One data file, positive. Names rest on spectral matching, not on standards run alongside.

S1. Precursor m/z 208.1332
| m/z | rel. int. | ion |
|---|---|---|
| 58.066 | 9 | C3H8N+ loss of C9H10O2 |
| 84.960 | 18 |  |
| 102.970 | 7 |  |
| 107.049 | 8 | C7H7O+ loss of C5H11NO |
| 143.997 | 7 |  |
| 149.060 | 100 | C9H9O2+ loss of C3H9N |
| 171.840 | 4 |  |
| 184.969 | 7 |  |
| 208.133 | 55 | C12H18NO2+ precursor |
ID: The ion is C12H18NO2+. Elutes at 0.3 min.

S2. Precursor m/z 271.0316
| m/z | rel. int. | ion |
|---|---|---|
| 68.050 | 5 | C4H6N+ |
| 92.049 | 16 | C6H6N+ from *c1ccc(N)cc1 |
| 108.044 | 36 | C6H6NO+ loss of C3H5N3OS2 |
| 116.028 | 5 | C3H6N3S+ loss of C6H5NO2S |
| 156.011 | 100 | C6H6NO2S+ from *S(=O)(=O)c1ccc(N)cc1 |
| 271.032 | 10 | C9H11N4O2S2+ precursor |
ID: Neutral formula C9H10N4O2S2 ([M+H]+); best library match sulfamethizole, SMILES s1c(C)nnc1NS(=O)(=O)c1ccc(N)cc1. Class: Benzenoids / Benzene and substituted derivatives. Elutes at 2.5 min.

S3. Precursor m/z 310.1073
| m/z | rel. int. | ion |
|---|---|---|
| 86.100 | 3 |  |
| 238.086 | 32 | C15H12NO2+ loss of C3H4O2 |
| 282.076 | 33 | C16H12NO4+ loss of C2H4 |
| 295.123 | 4 |  |
| 310.107 | 100 | C18H16NO4+ precursor |
ID: Ion C18H16NO4+, likely [M+H]+ of C18H15NO4; structure open. Elutes at 2.7 min.
Candidates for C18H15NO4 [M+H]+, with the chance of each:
  ethyl 4-(1,3-dioxo-4H-isoquinolin-2-yl)benzoate, CCOC(=O)c1ccc(N2C(=O)Cc3ccccc3C2=O)cc1 0.18
  something else 0.82

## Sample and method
Acquired on: Q Exactive
Run type: pooled QC
Method: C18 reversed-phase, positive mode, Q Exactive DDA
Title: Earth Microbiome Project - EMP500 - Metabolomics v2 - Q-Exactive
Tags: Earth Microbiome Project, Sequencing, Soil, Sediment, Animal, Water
